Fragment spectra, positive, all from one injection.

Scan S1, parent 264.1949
#1 55.055 5 <C4H7+>
#2 67.054 2 <C5H7+ (loss of C11H19NO2)>
#3 83.049 3 <C5H7O+ (loss of C11H19NO)>
#4 87.980 3
#5 101.059 17 <C5H9O2+ (loss of C11H17N)>
#6 119.087 3
#7 135.116 3 <C10H15+ (loss of C6H11NO2)>
#8 156.066 3
#9 164.143 48 <C11H18N+ (loss of C5H8O2)>
#10 177.055 3
#11 238.763 3
#12 264.195 100 <precursor>
-> Composition C16H26NO2+; not identified further. Retention time: 3.6 min.

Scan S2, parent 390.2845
#1 58.065 3
#2 86.060 23
#3 88.075 2
#4 104.070 100
#5 204.159 6 <C10H22NO3+ (loss of C10H18O3)>
#6 276.181 4 <C13H26NO5+ (loss of C7H14O)>
#7 353.248 2
#8 372.273 2
#9 390.284 11 <precursor>
-> Ion formula probably C20H40NO6+. This ion alone may not settle the call. Retention time: 3.6 min.

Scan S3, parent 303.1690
#1 55.055 16 <C4H7+>
#2 83.086 30 <C6H11+>
#3 108.081 28 <C7H10N+ (loss of C10H13NO3)>
#4 121.101 3
#5 124.075 4 <C7H10NO+ (loss of C10H13NO2)>
#6 126.091 54 <C7H12NO+ (loss of C10H11NO2)>
#7 136.076 26 <C8H10NO+ (loss of C9H13NO2)>
#8 146.162 3
#9 150.091 100 <C9H12NO+ (loss of C8H11NO2)>
#10 178.086 57 <C10H12NO2+ (loss of C7H11NO)>
#11 180.101 27 <C10H14NO2+ (loss of C7H9NO)>
#12 201.941 3
#13 233.165 12 <C14H21N2O+ (loss of C3H2O2)>
#14 261.160 4
#15 275.174 23 <C16H23N2O2+ (loss of CO)>
#16 285.157 4
#17 285.186 4
#18 303.166 3
-> Composition C17H23N2O3+; not identified further. Retention time: 3.7 min.

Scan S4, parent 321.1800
#1 55.055 11 <C4H7+>
#2 83.085 24 <C6H11+>
#3 108.080 63 <C7H10N+>
#4 126.091 40 <C7H12NO+ (loss of C10H13NO3)>
#5 136.075 17 <C8H10NO+ (loss of C9H15NO3)>
#6 150.091 85 <C9H12NO+ (loss of C8H13NO3)>
#7 151.095 5
#8 168.102 100 <C9H14NO2+ (loss of C8H11NO2)>
#9 169.106 5
#10 178.086 56 <C10H12NO2+ (loss of C7H13NO2)>
#11 196.096 23 <C10H14NO3+ (loss of C7H11NO)>
#12 233.165 7 <C14H21N2O+ (loss of C3H4O3)>
#13 261.158 6
#14 275.174 31 <C16H23N2O2+ (loss of CH2O2)>
#15 276.176 2
#16 293.186 7 <C16H25N2O3+ (loss of CO)>
#17 303.169 25 <C17H23N2O3+ (loss of H2O)>
#18 321.179 6 <precursor>
-> Ion C17H25N2O4+, likely [M+H]+ of C17H24N2O4; structure open. Retention time: 3.7 min.

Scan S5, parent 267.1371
#1 107.049 100 <C7H7O+ (loss of C11H12O)>
#2 121.064 10 <C8H9O+ (loss of C10H10O)>
#3 133.064 33 <C9H9O+ (loss of C9H10O)>
#4 135.080 5 <C9H11O+ (loss of C9H8O)>
#5 147.080 20 <C10H11O+ (loss of C8H8O)>
#6 159.080 14 <C11H11O+ (loss of C7H8O)>
#7 173.096 5 <C12H13O+ (loss of C6H6O)>
#8 267.137 24 <precursor>
-> Composition C18H19O2+; not identified further. Retention time: 3.7 min.

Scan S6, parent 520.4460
#1 70.065 6 <C4H8N+>
#2 72.081 50 <C4H10N+>
#3 148.004 50
#4 338.127 8
#5 432.346 69 <C27H46NO3+ (loss of C4H12N2)>
#6 503.421 12 <C31H55N2O3+ (loss of NH3)>
#7 520.447 100 <precursor>
-> Ion C31H58N3O3+, likely [M+H]+ of C31H57N3O3; structure open. Likely class: Steroids and steroid derivatives. Retention time: 3.7 min.
Structure candidates for C31H57N3O3 [M+H]+, most likely first: CC(CCC(=O)NCCCNCCCCN)C1CCC2C3CC(O)C4CC(O)CCC4(C)C3CCC12C (in silico) 13% | CC(CCC(=O)NCCCCNCCCN)C1CCC2C3CCC4CC(O)CCC4(C)C3CC(O)C12C (in silico) 6% | CC(CCC(=O)NCCCNCCCCN)C1CCC2C3C(O)CC4CC(O)CCC4(C)C3CCC12C (in silico) 3% | something else 78%

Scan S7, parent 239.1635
#1 67.054 14 <C5H7+ (loss of C9H16O3)>
#2 71.086 10 <C5H11+ (loss of C9H12O3)>
#3 95.086 14 <C7H11+ (loss of C7H12O3)>
#4 97.064 67 <C6H9O+ (loss of C8H14O2)>
#5 109.101 10 <C8H13+ (loss of C6H10O3)>
#6 113.060 37 <C6H9O2+ (loss of C8H14O)>
#7 119.086 14 <C9H11+ (loss of C5H12O3)>
#8 123.080 9 <C8H11O+ (loss of C6H12O2)>
#9 125.060 16 <C7H9O2+ (loss of C7H14O)>
#10 127.112 13 <C8H15O+ (loss of C6H8O2)>
#11 133.101 14 <C10H13+ (loss of C4H10O3)>
#12 137.097 12 <C9H13O+ (loss of C5H10O2)>
#13 147.116 8 <C11H15+ (loss of C3H8O3)>
#14 161.133 12 <C12H17+ (loss of C2H6O3)>
#15 175.149 9 <C13H19+ (loss of CH2O2 + H2O)>
#16 193.158 100 <C13H21O+ (loss of CH2O2)>
#17 221.153 80 <C14H21O2+ (loss of H2O)>
#18 239.164 48 <precursor>
-> Composition C14H23O3+; not identified further. Retention time: 3.7 min.
Structure candidates for C14H22O3 [M+H]+, most likely first: 3,4-Dimethyl-5-pentyl-2-furanpropanoic acid, CCCCCc1oc(CCC(=O)O)c(C)c1C 7% | something else 93%

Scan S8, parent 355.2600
#1 69.070 5 <C5H9+>
#2 76.921 5
#3 81.070 13 <C6H9+>
#4 93.070 7 <C7H9+>
#5 95.085 7 <C7H11+>
#6 109.101 7 <C8H13+>
#7 121.101 6 <C9H13+>
#8 131.085 6 <C10H11+>
#9 135.116 7 <C10H15+>
#10 145.101 11 <C11H13+>
#11 159.117 7 <C12H15+ (loss of C12H20O2)>
#12 161.133 10 <C12H17+ (loss of C12H18O2)>
#13 199.147 9 <C15H19+ (loss of C9H16O2)>
#14 213.162 9
#15 273.850 6
#16 290.840 6
#17 355.263 100 <precursor>
-> Composition C24H35O2+; not identified further. Likely class: Steroids and steroid derivatives. Retention time: 3.8 min.
Structure candidates for C24H38O4 [M+H-2H2O]+, most likely first: Apocholic acid, CC(CCC(=O)O)C1CCC2=C3CCC4CC(O)CCC4(C)C3CC(O)C21C 7% | 3a,7k-chenodeoxy-cholic-acid, CC(CCC(=O)O)C1CCC2C3C(=O)CC4CC(O)CCC4(C)C3CCC12C 4% | something else 89%

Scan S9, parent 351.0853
#1 145.101 5
#2 175.040 5 <C10H7O3+ (loss of C10H8O3)>
#3 263.067 5
#4 291.065 6 <C18H11O4+ (loss of C2H4O2)>
#5 307.096 4 <C19H15O4+ (loss of CO2)>
#6 308.067 32 <C18H12O5+•>
#7 319.060 10 <C19H11O5+ (loss of CH4O)>
#8 323.090 41 <C19H15O5+ (loss of CO)>
#9 336.061 8 <C19H12O6+•>
#10 351.085 100 <precursor>
-> Composition C20H15O6+; not identified further. Retention time: 3.8 min.

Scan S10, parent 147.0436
#1 84.081 10
#2 91.054 47 <C7H7+ (loss of C2O2)>
#3 105.070 15
#4 119.049 100 <C8H7O+ (loss of CO)>
#5 119.085 17
#6 120.053 6
#7 122.019 2
#8 123.964 9
#9 124.015 16
#10 128.951 6
#11 130.028 13
#12 130.087 2
#13 147.044 78 <precursor>
-> Composition C9H7O2+; not identified further. Retention time: 3.9 min.

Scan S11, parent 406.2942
#1 93.070 3 <C7H9+>
#2 96.044 4 <C5H6NO+>
#3 159.117 4 <C12H15+>
#4 161.133 4 <C12H17+>
#5 199.148 3 <C15H19+>
#6 256.968 3
#7 260.906 4
#8 370.271 6
#9 388.283 40 <C24H38NO3+ (loss of H2O)>
#10 406.295 100 <precursor>
-> Ion formula probably C24H40NO4+. Likely class: Steroids and steroid derivatives. Retention time: 3.9 min.
Structure candidates for C24H39NO4 [M+H]+, most likely first: CC12CCC3C(CCC4CC(=O)C(=CN(CCO)CCO)CC43C)C1CCC2O 26% | CC(CCC(=O)O)C1CCC2C3NC(=O)CC4CC(O)CCC4(C)C3CCC12C 14% | CC(CCC(=O)O)C1CCC2C3CCC4CC(O)CCC4(C)C3CC(=O)NC12C 14% | CC(CCC(=O)O)C1CCC2C3C(=NO)CC4CC(O)CCC4(C)C3CCC12C 9% | CC(CCC(=O)O)C1CCC2C1(C)CCC1C3(C)CCC(O)CC3CC(=O)C12N 4% | something else 33%

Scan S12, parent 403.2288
#1 74.024 2
#2 118.050 12
#3 292.812 3
#4 331.208 89 <C15H32NaO6+ (loss of C3H4O2)>
#5 332.209 3
#6 360.656 2
#7 367.208 2
#8 403.229 100 <precursor>
-> Ion C18H36NaO8+, likely [M+Na]+ of C18H36O8; structure open. Likely class: Carboxylic acids and derivatives. Retention time: 3.9 min.
Structure candidates for C18H36O8 [M+Na]+, most likely first: CCC(C)COCCOCCOCCOCCOCCOCCC(=O)O 30% | CCCCCOCCOCCOCCOCCOCCOCCC(=O)O 30% | something else 40%

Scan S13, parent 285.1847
#1 81.070 9 <C6H9+>
#2 114.914 5
#3 155.085 10 <C12H11+ (loss of C7H14O2)>
#4 157.102 8 <C12H13+ (loss of C7H12O2)>
#5 183.116 7 <C14H15+ (loss of C5H10O2)>
#6 211.148 21 <C16H19+ (loss of C3H6O2)>
#7 213.163 6 <C16H21+ (loss of C3H4O2)>
#8 239.179 32 <C18H23+ (loss of CH2O2)>
#9 271.263 7
#10 285.185 100 <precursor>
-> Composition C19H25O2+; not identified further. Retention time: 3.9 min.

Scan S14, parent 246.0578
#1 145.064 3 <C10H9O+ (loss of C3H3NOS)>
#2 156.944 2
#3 159.080 3 <C11H11O+ (loss of C2HNOS)>
#4 176.052 3 <C10H10NS+ (loss of C3H2O2)>
#5 201.036 2 <C12H9OS+ (loss of CH3NO)>
#6 204.048 17 <C11H10NOS+ (loss of C2H2O)>
#7 212.069 24 <C13H10NO2+ (loss of H2S)>
#8 213.076 7
#9 228.048 29 <C13H10NOS+ (loss of H2O)>
#10 246.058 100 <precursor>
-> Ion C13H12NO2S+, likely [M+H]+ of C13H11NO2S; structure open. Retention time: 3.9 min.

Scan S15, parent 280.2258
#1 66.083 2
#2 81.070 12 <C6H9+ (loss of C11H21NO2)>
#3 83.085 3 <C6H11+ (loss of C11H19NO2)>
#4 89.904 2
#5 95.085 6 <C7H11+ (loss of C10H19NO2)>
#6 137.132 3 <C10H17+ (loss of C7H13NO2)>
#7 148.878 3
#8 149.087 3
#9 180.138 4 <C11H18NO+ (loss of C6H12O)>
#10 280.226 100 <precursor>
-> Composition C17H30NO2+; not identified further. Retention time: 4.0 min.

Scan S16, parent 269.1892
#1 55.962 3
#2 99.986 3
#3 161.825 4
#4 171.116 4 <C13H15+ (loss of C6H10O)>
#5 175.111 15 <C12H15O+ (loss of C7H10)>
#6 189.127 5 <C13H17O+ (loss of C6H8)>
#7 209.132 6 <C16H17+ (loss of C3H8O)>
#8 251.179 23 <C19H23+ (loss of H2O)>
#9 269.189 100 <precursor>
-> Composition C19H25O+; not identified further. Retention time: 4.0 min.

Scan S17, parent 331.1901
#1 56.034 6
#2 63.900 6
#3 81.070 8 <C6H9+>
#4 95.085 8 <C7H11+>
#5 102.011 6
#6 121.102 7 <C9H13+>
#7 136.039 7
#8 161.096 7 <C11H13O+ (loss of C9H14O3)>
#9 211.111 42 <C15H15O+ (loss of C5H12O3)>
#10 267.173 100 <C19H23O+ (loss of CH2O2 + H2O)>
#11 285.185 31 <C19H25O2+ (loss of CH2O2)>
#12 291.305 7
#13 298.999 17
#14 331.189 35 <precursor>
-> Ion C20H27O4+, likely [M+H]+ of C20H26O4; structure open. Retention time: 4.0 min.
Structure candidates for C20H26O4 [M+H]+, most likely first: 15-Hydroxy-7-oxodehydroabietic acid, CC(C)(O)c1ccc2c(c1)C(=O)CC1C(C)(C(=O)O)CCCC21C 15% | CC(C)c1ccc2c(c1)C(=O)CC1C(C)(C(=O)O)CCC(O)C21C 5% | something else 80%

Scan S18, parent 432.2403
#1 74.060 2
#2 104.907 2
#3 118.086 100 <C5H12NO2+>
#4 120.066 3
#5 125.096 4
#6 146.081 11 <C6H12NO3+>
#7 154.971 2
#8 158.028 2
#9 160.042 2
#10 228.105 16 <C11H18NO2S+>
#11 246.116 5 <C11H20NO3S+ (loss of C10H18O3)>
#12 300.126 5 <C14H22NO4S+ (loss of C7H16O2)>
#13 414.228 2
#14 429.871 2
#15 432.239 4 <precursor>
-> Formula C21H37NO6S ([M+H]+), rings plus double bonds: 4. No structure assigned. Retention time: 4.0 min.

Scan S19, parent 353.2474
#1 81.070 8 <C6H9+>
#2 95.085 6 <C7H11+>
#3 121.101 6 <C9H13+>
#4 143.086 7 <C11H11+>
#5 145.101 8 <C11H13+>
#6 157.101 22 <C12H13+ (loss of C12H20O2)>
#7 159.116 7 <C12H15+ (loss of C12H18O2)>
#8 185.132 5 <C14H17+ (loss of C10H16O2)>
#9 197.132 8 <C15H17+ (loss of C9H16O2)>
#10 199.148 5 <C15H19+ (loss of C9H14O2)>
#11 209.132 6 <C16H17+ (loss of C8H16O2)>
#12 211.148 26 <C16H19+ (loss of C8H14O2)>
#13 245.151 5
#14 271.169 7 <C18H23O2+ (loss of C6H10)>
#15 297.187 5
#16 317.226 6 <C24H29+ (loss of 2 H2O)>
#17 335.236 20 <C24H31O+ (loss of H2O)>
#18 353.249 100 <precursor>
-> Composition C24H33O2+; not identified further. Likely class: Steroids and steroid derivatives. Retention time: 4.0 min.

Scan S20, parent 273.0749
#1 95.049 15 <C6H7O+ (loss of C9H6O4)>
#2 107.049 25 <C7H7O+ (loss of C8H6O4)>
#3 121.028 3 <C7H5O2+ (loss of C8H8O3)>
#4 121.100 3
#5 123.044 100 <C7H7O2+ (loss of C8H6O3)>
#6 145.101 3
#7 151.039 28 <C8H7O3+ (loss of C7H6O2)>
#8 153.018 10 <C7H5O4+ (loss of C8H8O)>
#9 159.116 3
#10 179.033 44 <C9H7O4+ (loss of C6H6O)>
#11 227.071 15 <C14H11O3+ (loss of CH2O2)>
#12 227.178 2
#13 255.065 21 <C15H11O4+ (loss of H2O)>
#14 273.075 80 <precursor>
-> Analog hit: Dihydrodaidzein | O=C1c2ccc(O)cc2OCC1c1ccc(O)cc1 | [M+H]+ | delta +15.9949 | +O. That gives C15H12O5 ([M+H]+). Suggests an extra oxygen (hydroxylated or oxidized form). The link is tentative. Retention time: 4.0 min.

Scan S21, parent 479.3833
#1 72.081 24 <C4H10N+>
#2 89.107 5 <C4H13N2+>
#3 113.057 5
#4 126.022 9
#5 147.116 5 <C11H15+>
#6 159.116 6 <C12H15+>
#7 173.133 6
#8 251.179 6 <C19H23+>
#9 269.189 24
#10 287.200 20
#11 319.241 9
#12 337.252 8
#13 408.324 19 <C28H42NO+ (loss of H9NO3)>
#14 425.350 19 <C28H45N2O+ (loss of 3 H2O)>
#15 443.361 7 <C28H47N2O2+ (loss of 2 H2O)>
#16 461.375 6 <C28H49N2O3+ (loss of H2O)>
#17 462.267 8
#18 479.383 100 <precursor>
-> Ion C28H51N2O4+, likely [M+H]+ of C28H50N2O4; structure open. Likely class: Steroids and steroid derivatives. Retention time: 4.1 min.
Structure candidates for C28H50N2O4 [M+H]+, most likely first: Putrescine-CA, CC(CCC(=O)NCCCCN)C1CCC2C3C(O)CC4CC(O)CCC4(C)C3CC(O)C12C 18% | CC(CCC(=O)NCCCCN)C1CCC2C3C(O)C(O)C4CC(O)CCC4(C)C3CCC12C (in silico) 13% | something else 69%

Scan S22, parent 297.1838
#1 111.044 10 <C6H7O2+ (loss of C14H18)>
#2 125.059 4 <C7H9O2+ (loss of C13H16)>
#3 143.085 4 <C11H11+ (loss of C9H14O2)>
#4 147.116 7 <C11H15+ (loss of C9H10O2)>
#5 167.086 4 <C13H11+ (loss of C7H14O2)>
#6 169.102 5
#7 173.132 21 <C13H17+ (loss of C7H8O2)>
#8 181.101 8 <C14H13+ (loss of C6H12O2)>
#9 185.132 4
#10 197.132 4 <C15H17+ (loss of C5H8O2)>
#11 209.132 100 <C16H17+ (loss of C4H8O2)>
#12 210.136 5
#13 211.148 3
#14 232.927 5
#15 237.127 11 <C17H17O+ (loss of C3H8O)>
#16 251.179 52 <C19H23+ (loss of CH2O2)>
#17 279.173 4
#18 297.184 66 <precursor>
-> Composition C20H25O2+; not identified further. Retention time: 4.1 min.

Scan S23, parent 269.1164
#1 76.054 2
#2 81.070 2
#3 91.054 2
#4 95.086 3
#5 107.049 9 <C7H7O+ (loss of C10H10O2)>
#6 121.065 11 <C8H9O+ (loss of C9H8O2)>
#7 145.100 3
#8 163.075 2
#9 175.075 100 <C11H11O2+ (loss of C6H6O)>
#10 197.922 2
#11 209.096 2
#12 222.145 3
#13 223.110 2
#14 227.106 2
#15 251.106 48 <C17H15O2+ (loss of H2O)>
#16 251.178 4
#17 269.116 76 <precursor>
-> Composition C17H17O3+; not identified further. Retention time: 4.1 min.

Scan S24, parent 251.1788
#1 81.070 2
#2 95.085 3
#3 107.086 2
#4 109.101 2
#5 167.085 23 <C13H11+ (loss of C6H12)>
#6 179.087 2
#7 181.101 2
#8 187.148 2
#9 193.101 3
#10 194.118 3
#11 195.118 2
#12 207.116 2
#13 208.123 9 <C16H16+•>
#14 209.132 86 <C16H17+ (loss of C3H6)>
#15 210.136 6
#16 229.075 3
#17 233.166 2
#18 251.179 100 <precursor>
-> Composition C19H23+; not identified further. Retention time: 4.1 min.

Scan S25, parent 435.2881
#1 81.070 12 <C6H9+>
#2 95.085 13 <C7H11+>
#3 119.085 25 <C9H11+>
#4 131.085 12 <C10H11+>
#5 133.101 14 <C10H13+>
#6 145.101 28 <C11H13+>
#7 147.116 13 <C11H15+>
#8 157.101 15 <C12H13+>
#9 159.117 29 <C12H15+>
#10 161.132 13 <C12H17+>
#11 171.116 12 <C13H15+>
#12 173.132 25 <C13H17+>
#13 189.127 11 <C13H17O+>
#14 197.131 11 <C15H17+>
#15 213.163 12 <C16H21+>
#16 215.143 11 <C15H19O+>
#17 417.277 15 <C29H37O2+ (loss of H2O)>
#18 435.287 100 <precursor>
-> Composition C29H39O3+; not identified further. Retention time: 4.2 min.

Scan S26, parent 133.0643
#1 79.054 5 <C6H7+ (loss of C3H2O)>
#2 86.096 2
#3 91.054 17 <C7H7+ (loss of C2H2O)>
#4 92.058 2
#5 103.054 2
#6 105.070 71 <C8H9+ (loss of CO)>
#7 106.073 1
#8 131.085 2
#9 133.064 100 <precursor>
-> Composition C9H9O+; not identified further. Retention time: 4.2 min.

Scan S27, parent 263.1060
#1 69.070 8
#2 75.987 6
#3 77.085 5
#4 81.070 8 <C6H9+ (loss of C12H6O2)>
#5 93.070 11 <C7H9+ (loss of C11H6O2)>
#6 95.086 7
#7 107.085 11
#8 119.085 6
#9 121.101 11
#10 131.085 9 <C10H11+ (loss of C8H4O2)>
#11 133.101 6
#12 135.044 12 <C8H7O2+ (loss of C10H8)>
#13 143.085 6 <C11H11+ (loss of C7H4O2)>
#14 149.095 8
#15 161.131 6
#16 194.074 6
#17 245.096 48 <C18H13O+ (loss of H2O)>
#18 263.106 100 <precursor>
-> Ion formula probably C18H15O2+. Retention time: 4.3 min.

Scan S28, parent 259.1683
#1 55.055 16 <C4H7+>
#2 83.049 10 <C5H7O+ (loss of C12H16O)>
#3 101.060 21 <C5H9O2+ (loss of C12H14)>
#4 105.070 12 <C8H9+ (loss of C9H14O2)>
#5 131.086 22 <C10H11+ (loss of C7H12O2)>
#6 133.101 11 <C10H13+ (loss of C7H10O2)>
#7 143.085 6 <C11H11+ (loss of C6H12O2)>
#8 145.101 16 <C11H13+ (loss of C6H10O2)>
#9 157.101 14 <C12H13+ (loss of C5H10O2)>
#10 158.109 18 <C12H14+•>
#11 159.117 100 <C12H15+ (loss of C5H8O2)>
#12 171.116 21 <C13H15+ (loss of C4H8O2)>
#13 197.132 11 <C15H17+ (loss of C2H6O2)>
#14 199.147 39 <C15H19+ (loss of C2H4O2)>
#15 213.163 22 <C16H21+ (loss of CH2O2)>
#16 223.148 12 <C17H19+ (loss of 2 H2O)>
#17 241.158 22 <C17H21O+ (loss of H2O)>
#18 259.169 67 <precursor>
-> Composition C17H23O2+; not identified further. Retention time: 4.3 min.

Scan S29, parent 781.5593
#1 81.070 3
#2 95.085 3
#3 105.070 3
#4 159.117 4 <C12H15+>
#5 199.148 3
#6 213.163 7 <C16H21+>
#7 227.179 3
#8 245.153 3
#9 319.242 3
#10 337.251 5 <C24H33O+>
#11 355.263 100 <C24H35O2+>
#12 356.266 11
#13 373.274 37 <C24H37O3+>
#14 374.277 4
-> Composition C48H77O8+; not identified further. Likely class: Steroids and steroid derivatives. Retention time: 4.3 min.

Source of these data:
Organism or sample type: Mus musculus
Instrument: Q Exactive
Study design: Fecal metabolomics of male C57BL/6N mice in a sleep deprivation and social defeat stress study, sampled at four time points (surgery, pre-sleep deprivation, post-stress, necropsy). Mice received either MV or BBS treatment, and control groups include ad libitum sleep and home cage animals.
Strain: C57BL/6N
Sleep: sleep deprivation
Time: surgery
Latitude and longitude as deposited: 42.06 N, 87.67 W
Material: stool
Extract: methanol-water (1:1)
Method: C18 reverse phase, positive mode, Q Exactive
Treatment: BBS (control)
Dataset: ONR Primary - Stool
Repository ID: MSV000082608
